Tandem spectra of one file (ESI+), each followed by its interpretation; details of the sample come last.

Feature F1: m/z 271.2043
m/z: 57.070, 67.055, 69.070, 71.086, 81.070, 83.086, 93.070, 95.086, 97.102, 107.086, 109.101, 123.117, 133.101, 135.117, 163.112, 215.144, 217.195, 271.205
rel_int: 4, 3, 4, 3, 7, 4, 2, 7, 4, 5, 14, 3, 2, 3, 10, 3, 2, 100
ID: Composition C19H27O+; not identified further. Eluted at 5.5 min.
Assigned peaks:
  57.070: C4H9+
  67.055: C5H7+
  69.070: C5H9+
  71.086: C5H11+
  81.070: C6H9+
  83.086: C6H11+
  93.070: C7H9+
  95.086: C7H11+
  97.102: C7H13+
  107.086: C8H11+
  109.101: C8H13+
  123.117: C9H15+
  135.117: C10H15+
  163.112: C11H15O+
  215.144: C15H19O+ loss of C4H8
  217.195: C16H25+ loss of C3H2O
  271.205: C19H27O+ (precursor)

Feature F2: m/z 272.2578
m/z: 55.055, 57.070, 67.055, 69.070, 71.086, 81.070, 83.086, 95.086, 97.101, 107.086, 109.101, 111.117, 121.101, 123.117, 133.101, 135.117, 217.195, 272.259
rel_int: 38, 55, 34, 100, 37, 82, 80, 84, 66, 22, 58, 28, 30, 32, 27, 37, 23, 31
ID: Composition C16H34NO2+; not identified further. Eluted at 5.5 min.
Assigned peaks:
  55.055: C4H7+
  57.070: C4H9+
  67.055: C5H7+
  69.070: C5H9+
  71.086: C5H11+
  81.070: C6H9+
  83.086: C6H11+
  95.086: C7H11+
  97.101: C7H13+
  107.086: C8H11+
  109.101: C8H13+
  111.117: C8H15+
  123.117: C9H15+
  135.117: C10H15+
  272.259: C16H34NO2+ (precursor)

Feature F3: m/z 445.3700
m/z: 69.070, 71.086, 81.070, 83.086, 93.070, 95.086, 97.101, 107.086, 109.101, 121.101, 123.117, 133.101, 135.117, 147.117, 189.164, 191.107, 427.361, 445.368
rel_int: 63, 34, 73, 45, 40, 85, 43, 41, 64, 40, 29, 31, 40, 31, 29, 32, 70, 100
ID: Composition C29H49O3+; not identified further. Eluted at 5.5 min.
Assigned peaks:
  69.070: C5H9+
  71.086: C5H11+
  81.070: C6H9+
  83.086: C6H11+
  93.070: C7H9+
  95.086: C7H11+
  97.101: C7H13+
  107.086: C8H11+
  109.101: C8H13+
  123.117: C9H15+
  135.117: C10H15+
  147.117: C11H15+
  189.164: C14H21+
  191.107: C12H15O2+
  445.368: C29H49O3+ (precursor)

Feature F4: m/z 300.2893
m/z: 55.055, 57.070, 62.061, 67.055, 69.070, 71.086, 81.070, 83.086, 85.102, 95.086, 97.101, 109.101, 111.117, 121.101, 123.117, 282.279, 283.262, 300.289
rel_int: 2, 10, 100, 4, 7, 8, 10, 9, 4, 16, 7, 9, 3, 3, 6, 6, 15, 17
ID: Neutral formula C18H37NO2 ([M+H]+); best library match Palmitoylethanolamide, SMILES OCCNC(=O)CCCCCCCCCCCCCCC. Branching and double-bond position are not determined by this spectrum. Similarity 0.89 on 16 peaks. Eluted at 5.5 min.
Assigned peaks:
  57.070: C4H9+
  62.061: C2H8NO+
  69.070: C5H9+
  71.086: C5H11+
  81.070: C6H9+
  83.086: C6H11+
  85.102: C6H13+
  95.086: C7H11+
  97.101: C7H13+
  109.101: C8H13+
  111.117: C8H15+
  123.117: C9H15+
  282.279: C18H36NO+ loss of H2O
  283.262: C18H35O2+ loss of NH3
  300.289: C18H38NO2+ (precursor)

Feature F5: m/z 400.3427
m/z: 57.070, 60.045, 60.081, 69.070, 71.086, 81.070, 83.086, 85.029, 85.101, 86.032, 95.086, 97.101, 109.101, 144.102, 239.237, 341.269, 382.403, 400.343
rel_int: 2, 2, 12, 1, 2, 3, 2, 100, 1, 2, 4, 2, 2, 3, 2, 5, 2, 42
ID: Composition C23H46NO4+; not identified further. Eluted at 5.5 min.
Assigned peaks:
  60.081: C3H10N+
  85.029: C4H5O2+
  341.269: C20H37O4+ loss of C3H9N
  400.343: C23H46NO4+ (precursor)

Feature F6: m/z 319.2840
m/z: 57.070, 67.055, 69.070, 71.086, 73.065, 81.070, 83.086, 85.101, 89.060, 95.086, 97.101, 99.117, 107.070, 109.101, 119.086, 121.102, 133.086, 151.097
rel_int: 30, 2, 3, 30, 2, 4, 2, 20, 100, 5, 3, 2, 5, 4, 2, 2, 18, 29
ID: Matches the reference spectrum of Triethylene Glycol Monododecyl Ether. Formula C18H38O4, ion [M+H]+, structure CCCCCCCCCCCCOCCOCCOCCO. The spectrum does not place double bonds or branches. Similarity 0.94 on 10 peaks. Eluted at 5.5 min.
Assigned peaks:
  57.070: C4H9+
  71.086: C5H11+
  73.065: C4H9O+
  85.101: C6H13+
  97.101: C7H13+
  99.117: C7H15+
  107.070: C4H11O3+
  151.097: C6H15O4+

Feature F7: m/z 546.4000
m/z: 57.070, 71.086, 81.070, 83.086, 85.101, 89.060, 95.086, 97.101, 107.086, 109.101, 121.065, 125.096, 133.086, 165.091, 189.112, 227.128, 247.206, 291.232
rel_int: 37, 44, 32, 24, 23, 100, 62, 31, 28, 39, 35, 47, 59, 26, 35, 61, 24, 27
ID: C29H56NO8+; most likely C29H52O8 as [M+NH4]+. No structure assigned. Eluted at 5.4 min.
Ranked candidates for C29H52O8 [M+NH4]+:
  CCCCCCCCCc1ccc(OCCOCCOCCOCCOCCOCCOCCO)cc1 0.10
  other 0.90
Assigned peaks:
  57.070: C4H9+
  71.086: C5H11+
  81.070: C6H9+
  83.086: C6H11+
  85.101: C6H13+
  95.086: C7H11+
  97.101: C7H13+
  107.086: C8H11+
  109.101: C8H13+
  121.065: C8H9O+
  165.091: C10H13O2+
  189.112: C9H17O4+
  227.128: C12H19O4+
  247.206: C17H27O+
  291.232: C19H31O2+

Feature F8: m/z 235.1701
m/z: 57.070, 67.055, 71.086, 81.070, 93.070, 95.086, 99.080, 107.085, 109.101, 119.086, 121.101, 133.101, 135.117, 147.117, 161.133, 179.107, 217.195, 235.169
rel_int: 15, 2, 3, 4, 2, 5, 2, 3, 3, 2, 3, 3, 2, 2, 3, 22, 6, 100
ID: C15H23O2+; most likely C15H22O2 as [M+H]+. No structure assigned. Eluted at 5.2 min.
Ranked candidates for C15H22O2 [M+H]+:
  3,5-Ditert-butyl-4-hydroxybenzaldehyde, CC(C)(C)c1cc(C=O)cc(C(C)(C)C)c1O 0.19
  3,5-Di-tert-butylsalicylaldehyde, CC(C)(C)c1cc(C=O)c(O)c(C(C)(C)C)c1 0.13
  3,5-Di-tert-butylbenzoic acid, CC(C)(C)c1cc(C(=O)O)cc(C(C)(C)C)c1 0.04
  other 0.64
Assigned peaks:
  57.070: C4H9+
  67.055: C5H7+
  71.086: C5H11+
  81.070: C6H9+
  93.070: C7H9+
  95.086: C7H11+
  99.080: C6H11O+
  107.085: C8H11+
  109.101: C8H13+
  119.086: C9H11+
  135.117: C10H15+
  147.117: C11H15+ loss of C4H8O2
  161.133: C12H17+ loss of C3H6O2
  179.107: C11H15O2+ loss of C4H8
  235.169: C15H23O2+ (precursor)

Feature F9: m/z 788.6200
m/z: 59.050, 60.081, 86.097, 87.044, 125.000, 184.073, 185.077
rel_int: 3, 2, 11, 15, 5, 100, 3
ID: PC 36:1, C44H86NO8P, [M+H]+; phosphatidylcholine by its class-specific fragments. Eluted at 5.4 min.
Assigned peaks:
  86.097: C5H12N+
  87.044: C4H7O2+
  125.000: C2H6O4P+
  184.073: C5H15NO4P+

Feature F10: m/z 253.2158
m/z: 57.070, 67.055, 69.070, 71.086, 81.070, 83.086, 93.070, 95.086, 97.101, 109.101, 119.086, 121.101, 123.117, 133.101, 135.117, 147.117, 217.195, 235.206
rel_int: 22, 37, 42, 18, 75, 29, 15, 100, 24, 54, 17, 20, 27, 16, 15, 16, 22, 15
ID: Composition C16H29O2+; not identified further. Eluted at 5.4 min.
Assigned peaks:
  57.070: C4H9+
  67.055: C5H7+
  69.070: C5H9+
  71.086: C5H11+
  81.070: C6H9+
  83.086: C6H11+
  93.070: C7H9+
  95.086: C7H11+
  97.101: C7H13+
  109.101: C8H13+
  119.086: C9H11+
  123.117: C9H15+
  135.117: C10H15+
  217.195: C16H25+ loss of 2 H2O
  235.206: C16H27O+ loss of H2O

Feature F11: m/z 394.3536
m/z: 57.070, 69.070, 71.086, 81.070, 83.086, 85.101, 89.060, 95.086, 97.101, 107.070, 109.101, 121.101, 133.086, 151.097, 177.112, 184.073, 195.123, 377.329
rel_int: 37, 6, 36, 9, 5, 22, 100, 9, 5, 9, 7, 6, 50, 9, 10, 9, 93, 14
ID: C21H48NO5+; most likely C21H44O5 as [M+NH4]+. No structure assigned. Eluted at 5.6 min.
Ranked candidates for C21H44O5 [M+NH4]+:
  2-[2-[2-(2-tridecoxyethoxy)ethoxy]ethoxy]ethanol, CCCCCCCCCCCCCOCCOCCOCCOCCO 0.30
  2-[2-[2-[2-(11-methyldodecoxy)ethoxy]ethoxy]ethoxy]ethanol, CC(C)CCCCCCCCCCOCCOCCOCCOCCO 0.05
  other 0.65
Assigned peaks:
  57.070: C4H9+
  69.070: C5H9+
  71.086: C5H11+
  81.070: C6H9+
  83.086: C6H11+
  85.101: C6H13+
  95.086: C7H11+
  97.101: C7H13+
  107.070: C4H11O3+
  109.101: C8H13+
  151.097: C6H15O4+
  195.123: C8H19O5+

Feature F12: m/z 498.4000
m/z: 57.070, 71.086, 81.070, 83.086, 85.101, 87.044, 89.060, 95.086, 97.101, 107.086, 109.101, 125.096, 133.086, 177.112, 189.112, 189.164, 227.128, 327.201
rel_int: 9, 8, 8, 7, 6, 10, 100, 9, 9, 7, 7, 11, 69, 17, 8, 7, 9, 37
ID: C25H56NO8+; most likely C25H52O8 as [M+NH4]+. No structure assigned. Likely class: Organooxygen compounds. Eluted at 5.3 min.
Ranked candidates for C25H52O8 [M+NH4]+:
  CCCCCCCCCCCOCCOCCOCCOCCOCCOCCOCCO 0.10
  CCCCCCCCCC(C)OCCOCCOCCOCCOCCOCCOCCO (in silico) 0.03
  other 0.87
Assigned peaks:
  57.070: C4H9+
  71.086: C5H11+
  81.070: C6H9+
  83.086: C6H11+
  85.101: C6H13+
  87.044: C4H7O2+
  89.060: C4H9O2+
  95.086: C7H11+
  97.101: C7H13+
  107.086: C8H11+
  109.101: C8H13+
  177.112: C8H17O4+
  189.112: C9H17O4+
  189.164: C14H21+
  227.128: C12H19O4+
  327.201: C14H31O8+

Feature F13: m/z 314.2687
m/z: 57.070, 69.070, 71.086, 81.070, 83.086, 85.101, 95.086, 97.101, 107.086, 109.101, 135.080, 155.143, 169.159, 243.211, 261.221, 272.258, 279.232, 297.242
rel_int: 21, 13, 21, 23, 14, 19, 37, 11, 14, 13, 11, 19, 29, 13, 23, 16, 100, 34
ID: Composition C18H36NO3+; not identified further. Eluted at 5.4 min.
Assigned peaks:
  57.070: C4H9+
  69.070: C5H9+
  71.086: C5H11+
  81.070: C6H9+
  83.086: C6H11+
  85.101: C6H13+
  95.086: C7H11+
  97.101: C7H13+
  107.086: C8H11+
  109.101: C8H13+
  155.143: C10H19O+
  169.159: C11H21O+
  243.211: C18H27+ loss of H9NO3
  261.221: C18H29O+ loss of 2 H2O + NH3
  272.258: C16H34NO2+ loss of C2H2O
  279.232: C18H31O2+ loss of H2O + NH3
  297.242: C18H33O3+ loss of NH3

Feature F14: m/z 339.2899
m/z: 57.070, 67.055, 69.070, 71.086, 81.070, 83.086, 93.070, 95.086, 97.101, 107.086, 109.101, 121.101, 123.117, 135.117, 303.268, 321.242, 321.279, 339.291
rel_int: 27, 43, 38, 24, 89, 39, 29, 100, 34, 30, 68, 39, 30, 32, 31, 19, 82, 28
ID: Composition C21H39O3+; not identified further. Eluted at 5.3 min.
Assigned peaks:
  57.070: C4H9+
  67.055: C5H7+
  69.070: C5H9+
  71.086: C5H11+
  81.070: C6H9+
  83.086: C6H11+
  93.070: C7H9+
  95.086: C7H11+
  97.101: C7H13+
  107.086: C8H11+
  109.101: C8H13+
  123.117: C9H15+
  135.117: C10H15+
  303.268: C21H35O+ loss of 2 H2O
  321.279: C21H37O2+ loss of H2O
  339.291: C21H39O3+ (precursor)

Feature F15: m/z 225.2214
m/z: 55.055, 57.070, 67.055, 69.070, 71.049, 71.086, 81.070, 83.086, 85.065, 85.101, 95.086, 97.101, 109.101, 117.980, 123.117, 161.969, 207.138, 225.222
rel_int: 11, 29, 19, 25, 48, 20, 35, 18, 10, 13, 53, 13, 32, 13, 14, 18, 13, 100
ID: Composition C15H29O+; not identified further. Eluted at 5.4 min.
Ranked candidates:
  pentadec-2-en-4-one, CC=CC(=O)CCCCCCCCCCC as [M+H]+ 0.08
  2-hydroxypentadecan-4-one, CCCCCCCCCCCC(=O)CC(C)O as [M+H-H2O]+ 0.04
  1-hydroxypentadecan-4-one, CCCCCCCCCCCC(=O)CCCO as [M+H-H2O]+ 0.03
  pentadec-3-en-2-one, CCCCCCCCCCCC=CC(C)=O as [M+H]+ 0.03
  other 0.82
Assigned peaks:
  55.055: C4H7+
  57.070: C4H9+
  67.055: C5H7+
  69.070: C5H9+
  71.049: C4H7O+
  71.086: C5H11+
  81.070: C6H9+
  83.086: C6H11+
  85.065: C5H9O+
  85.101: C6H13+
  95.086: C7H11+
  97.101: C7H13+
  109.101: C8H13+
  123.117: C9H15+
  225.222: C15H29O+ (precursor)

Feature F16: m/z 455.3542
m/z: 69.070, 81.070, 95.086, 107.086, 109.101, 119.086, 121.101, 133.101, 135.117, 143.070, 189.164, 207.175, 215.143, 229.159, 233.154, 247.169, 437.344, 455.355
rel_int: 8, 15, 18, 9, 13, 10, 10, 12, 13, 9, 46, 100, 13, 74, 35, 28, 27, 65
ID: Composition C30H47O3+; not identified further. Eluted at 5.6 min.
Assigned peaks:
  69.070: C5H9+
  81.070: C6H9+
  95.086: C7H11+
  107.086: C8H11+
  109.101: C8H13+
  119.086: C9H11+
  135.117: C10H15+
  143.070: C7H11O3+
  189.164: C14H21+
  207.175: C14H23O+
  215.143: C15H19O+
  229.159: C16H21O+
  233.154: C15H21O2+
  247.169: C16H23O2+
  437.344: C30H45O2+ loss of H2O
  455.355: C30H47O3+ (precursor)

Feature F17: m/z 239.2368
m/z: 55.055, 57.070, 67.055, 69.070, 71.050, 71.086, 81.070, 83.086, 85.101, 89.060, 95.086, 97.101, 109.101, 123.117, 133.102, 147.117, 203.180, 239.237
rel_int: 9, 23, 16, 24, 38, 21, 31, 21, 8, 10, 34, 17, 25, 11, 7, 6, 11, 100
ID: Composition C16H31O+; not identified further. Eluted at 5.5 min.
Assigned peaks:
  55.055: C4H7+
  57.070: C4H9+
  67.055: C5H7+
  69.070: C5H9+
  71.050: C4H7O+
  71.086: C5H11+
  81.070: C6H9+
  83.086: C6H11+
  85.101: C6H13+
  95.086: C7H11+
  97.101: C7H13+
  109.101: C8H13+
  123.117: C9H15+
  239.237: C16H31O+ (precursor)

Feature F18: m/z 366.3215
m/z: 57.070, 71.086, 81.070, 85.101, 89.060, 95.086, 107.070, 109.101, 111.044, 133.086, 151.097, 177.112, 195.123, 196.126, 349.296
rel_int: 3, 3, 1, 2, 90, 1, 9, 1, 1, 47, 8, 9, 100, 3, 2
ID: C19H44NO5+; most likely C19H40O5 as [M+NH4]+. No structure assigned. Likely class: Organooxygen compounds. Eluted at 5.3 min.
Ranked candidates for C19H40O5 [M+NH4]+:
  2-[2-[2-(2-undecoxyethoxy)ethoxy]ethoxy]ethanol, CCCCCCCCCCCOCCOCCOCCOCCO 0.49
  other 0.51
Assigned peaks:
  107.070: C4H11O3+
  151.097: C6H15O4+
  195.123: C8H19O5+

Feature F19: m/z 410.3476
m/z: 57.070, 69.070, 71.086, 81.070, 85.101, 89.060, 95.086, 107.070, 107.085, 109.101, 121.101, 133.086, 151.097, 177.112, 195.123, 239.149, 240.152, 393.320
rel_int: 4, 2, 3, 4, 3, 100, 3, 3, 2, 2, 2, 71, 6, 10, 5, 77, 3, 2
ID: C21H48NO6+; most likely C21H44O6 as [M+NH4]+. No structure assigned. Eluted at 5.3 min.
Ranked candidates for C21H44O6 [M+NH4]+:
  2-[2-[2-[2-(2-undecoxyethoxy)ethoxy]ethoxy]ethoxy]ethanol, CCCCCCCCCCCOCCOCCOCCOCCOCCO 0.23
  CCCCCCCCCC(C)OCCOCCOCCOCCOCCO 0.13
  other 0.64
Assigned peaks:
  151.097: C6H15O4+
  195.123: C8H19O5+
  239.149: C10H23O6+

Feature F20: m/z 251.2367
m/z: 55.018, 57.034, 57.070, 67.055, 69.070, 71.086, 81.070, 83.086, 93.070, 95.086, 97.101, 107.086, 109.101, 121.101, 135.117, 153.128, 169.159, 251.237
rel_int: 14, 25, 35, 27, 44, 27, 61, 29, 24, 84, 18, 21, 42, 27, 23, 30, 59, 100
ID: Composition C17H31O+; not identified further. Eluted at 5.4 min.
Assigned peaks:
  55.018: C3H3O+
  57.034: C3H5O+
  57.070: C4H9+
  67.055: C5H7+
  69.070: C5H9+
  71.086: C5H11+
  81.070: C6H9+
  83.086: C6H11+
  93.070: C7H9+
  95.086: C7H11+
  97.101: C7H13+
  107.086: C8H11+
  109.101: C8H13+
  135.117: C10H15+
  153.128: C10H17O+ loss of C7H14
  169.159: C11H21O+ loss of C6H10
  251.237: C17H31O+ (precursor)

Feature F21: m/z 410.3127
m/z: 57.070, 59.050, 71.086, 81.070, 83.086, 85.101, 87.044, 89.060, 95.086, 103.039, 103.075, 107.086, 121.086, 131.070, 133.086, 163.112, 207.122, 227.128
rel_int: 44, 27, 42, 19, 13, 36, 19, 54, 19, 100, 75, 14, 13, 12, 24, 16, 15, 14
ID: C20H44NO7+; most likely C20H40O7 as [M+NH4]+. No structure assigned. Eluted at 5.2 min.
Ranked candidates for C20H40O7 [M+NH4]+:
  2-[2-[2-[2-(2-decoxyethoxy)ethoxy]ethoxy]ethoxy]acetic acid, CCCCCCCCCCOCCOCCOCCOCCOCC(=O)O 0.27
  other 0.73
Assigned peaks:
  57.070: C4H9+
  59.050: C3H7O+
  71.086: C5H11+
  81.070: C6H9+
  83.086: C6H11+
  85.101: C6H13+
  87.044: C4H7O2+
  89.060: C4H9O2+
  95.086: C7H11+
  103.039: C4H7O3+
  103.075: C5H11O2+
  107.086: C8H11+
  131.070: C6H11O3+
  163.112: C11H15O+
  207.122: C9H19O5+

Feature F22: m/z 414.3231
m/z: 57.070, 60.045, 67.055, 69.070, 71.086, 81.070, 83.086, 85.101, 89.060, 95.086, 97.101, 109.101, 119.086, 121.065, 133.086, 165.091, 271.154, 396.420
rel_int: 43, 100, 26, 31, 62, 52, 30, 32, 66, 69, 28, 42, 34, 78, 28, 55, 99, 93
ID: Composition C23H44NO5+; not identified further. Eluted at 5.4 min.
Assigned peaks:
  57.070: C4H9+
  67.055: C5H7+
  69.070: C5H9+
  71.086: C5H11+
  81.070: C6H9+
  83.086: C6H11+
  85.101: C6H13+
  95.086: C7H11+
  97.101: C7H13+
  109.101: C8H13+
  119.086: C9H11+
  121.065: C8H9O+
  165.091: C10H13O2+
  271.154: C14H23O5+

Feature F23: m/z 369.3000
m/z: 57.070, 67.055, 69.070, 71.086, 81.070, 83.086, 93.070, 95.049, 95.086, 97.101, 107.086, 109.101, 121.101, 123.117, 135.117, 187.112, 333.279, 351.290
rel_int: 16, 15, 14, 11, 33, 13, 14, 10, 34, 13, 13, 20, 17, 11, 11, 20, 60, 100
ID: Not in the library, but it fragments like FA 18:2 offset by +88.0524 = +C4H8O2. (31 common, 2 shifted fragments) Formula C22H40O4, [M+H]+. The formula is firmer than the structure. Eluted at 5.5 min.
Assigned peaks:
  57.070: C4H9+
  67.055: C5H7+
  69.070: C5H9+
  71.086: C5H11+
  81.070: C6H9+
  83.086: C6H11+
  93.070: C7H9+
  95.086: C7H11+
  97.101: C7H13+
  107.086: C8H11+
  109.101: C8H13+
  123.117: C9H15+
  135.117: C10H15+
  333.279: C22H37O2+ loss of 2 H2O
  351.290: C22H39O3+ loss of H2O

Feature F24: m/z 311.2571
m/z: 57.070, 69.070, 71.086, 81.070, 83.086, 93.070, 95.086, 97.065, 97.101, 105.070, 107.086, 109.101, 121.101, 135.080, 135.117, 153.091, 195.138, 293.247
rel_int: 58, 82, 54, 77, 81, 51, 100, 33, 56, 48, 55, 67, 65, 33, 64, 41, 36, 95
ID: Composition C19H35O3+; not identified further. Eluted at 5.4 min.
Assigned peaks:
  57.070: C4H9+
  69.070: C5H9+
  71.086: C5H11+
  81.070: C6H9+
  83.086: C6H11+
  93.070: C7H9+
  95.086: C7H11+
  97.065: C6H9O+
  97.101: C7H13+
  105.070: C8H9+
  107.086: C8H11+
  109.101: C8H13+
  135.117: C10H15+
  153.091: C9H13O2+
  195.138: C12H19O2+
  293.247: C19H33O2+ loss of H2O

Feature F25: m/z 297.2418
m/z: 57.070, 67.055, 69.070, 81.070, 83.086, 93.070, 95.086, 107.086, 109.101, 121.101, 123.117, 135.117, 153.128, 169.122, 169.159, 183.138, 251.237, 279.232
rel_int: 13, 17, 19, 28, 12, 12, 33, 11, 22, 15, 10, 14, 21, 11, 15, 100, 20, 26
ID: Composition C18H33O3+; not identified further. Eluted at 5.4 min.
Assigned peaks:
  57.070: C4H9+
  67.055: C5H7+
  69.070: C5H9+
  81.070: C6H9+
  83.086: C6H11+
  93.070: C7H9+
  95.086: C7H11+
  107.086: C8H11+
  109.101: C8H13+
  123.117: C9H15+
  135.117: C10H15+
  153.128: C10H17O+
  169.122: C10H17O2+
  169.159: C11H21O+
  183.138: C11H19O2+
  251.237: C17H31O+ loss of CH2O2
  279.232: C18H31O2+ loss of H2O

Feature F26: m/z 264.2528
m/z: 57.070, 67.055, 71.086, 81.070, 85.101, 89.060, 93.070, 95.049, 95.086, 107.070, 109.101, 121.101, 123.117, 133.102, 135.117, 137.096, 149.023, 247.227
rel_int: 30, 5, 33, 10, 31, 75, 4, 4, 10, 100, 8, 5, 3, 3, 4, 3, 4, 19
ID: C14H34NO3+; most likely C14H30O3 as [M+NH4]+. No structure assigned. Eluted at 5.2 min.
Ranked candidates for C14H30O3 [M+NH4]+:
  2-(2-decoxyethoxy)ethanol, CCCCCCCCCCOCCOCCO 0.24
  2-[2-(8-methylnonoxy)ethoxy]ethanol, CC(C)CCCCCCCOCCOCCO 0.08
  2-[2-(7-methylnonoxy)ethoxy]ethanol, CCC(C)CCCCCCOCCOCCO 0.04
  other 0.64
Assigned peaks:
  57.070: C4H9+
  67.055: C5H7+
  71.086: C5H11+
  81.070: C6H9+
  85.101: C6H13+
  93.070: C7H9+
  95.086: C7H11+
  107.070: C4H11O3+
  109.101: C8H13+
  247.227: C14H31O3+ loss of NH3

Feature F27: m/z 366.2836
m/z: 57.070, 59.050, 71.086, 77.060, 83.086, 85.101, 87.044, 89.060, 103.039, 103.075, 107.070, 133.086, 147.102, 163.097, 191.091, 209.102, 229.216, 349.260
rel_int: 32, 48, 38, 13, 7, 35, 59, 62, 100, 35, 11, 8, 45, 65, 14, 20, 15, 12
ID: C18H40NO6+; most likely C18H36O6 as [M+NH4]+. No structure assigned. Eluted at 5.2 min.
Ranked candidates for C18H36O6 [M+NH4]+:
  2-[2-[2-(2-decoxyethoxy)ethoxy]ethoxy]acetic acid, CCCCCCCCCCOCCOCCOCCOCC(=O)O 0.44
  other 0.56
Assigned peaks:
  57.070: C4H9+
  59.050: C3H7O+
  71.086: C5H11+
  77.060: C3H9O2+
  83.086: C6H11+
  85.101: C6H13+
  87.044: C4H7O2+
  89.060: C4H9O2+
  103.039: C4H7O3+
  103.075: C5H11O2+
  107.070: C4H11O3+
  147.102: C7H15O3+
  163.097: C7H15O4+
  191.091: C8H15O5+
  209.102: C8H17O6+
  229.216: C14H29O2+
  349.260: C18H37O6+ loss of NH3

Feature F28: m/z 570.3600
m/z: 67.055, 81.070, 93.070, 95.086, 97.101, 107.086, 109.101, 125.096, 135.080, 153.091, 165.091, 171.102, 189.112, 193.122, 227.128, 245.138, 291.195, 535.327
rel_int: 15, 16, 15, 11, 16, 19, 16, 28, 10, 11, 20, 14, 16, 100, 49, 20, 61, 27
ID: Composition C28H53NNaO9+; not identified further. Another ion of the same compound would help confirm this. Eluted at 5.3 min.
Assigned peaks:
  67.055: C5H7+
  81.070: C6H9+
  93.070: C7H9+
  95.086: C7H11+
  97.101: C7H13+
  107.086: C8H11+
  109.101: C8H13+
  153.091: C9H13O2+
  165.091: C10H13O2+
  171.102: C9H15O3+
  189.112: C9H17O4+
  193.122: C12H17O2+
  227.128: C12H19O4+
  245.138: C12H21O5+
  291.195: C18H27O3+

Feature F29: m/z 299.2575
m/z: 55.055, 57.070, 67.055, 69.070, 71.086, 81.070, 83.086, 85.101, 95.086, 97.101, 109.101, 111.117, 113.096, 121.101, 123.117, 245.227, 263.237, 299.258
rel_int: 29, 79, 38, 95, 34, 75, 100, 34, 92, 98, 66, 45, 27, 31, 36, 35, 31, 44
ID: Composition C18H35O3+; not identified further. Eluted at 5.4 min.
Assigned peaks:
  55.055: C4H7+
  57.070: C4H9+
  67.055: C5H7+
  69.070: C5H9+
  71.086: C5H11+
  81.070: C6H9+
  83.086: C6H11+
  85.101: C6H13+
  95.086: C7H11+
  97.101: C7H13+
  109.101: C8H13+
  111.117: C8H15+
  113.096: C7H13O+
  123.117: C9H15+
  245.227: C18H29+ loss of 3 H2O
  263.237: C18H31O+ loss of 2 H2O
  299.258: C18H35O3+ (precursor)

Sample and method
Species: Homo sapiens
Instrument: Q Exactive
Clinical group: healthy
Extract: ethanol-water (9:1)
Method: C18 positive ESI, Q Exactive
Material: vagina
Study: Amerindians UrbanizationGradient
Keywords: feces, urine, skin, urban
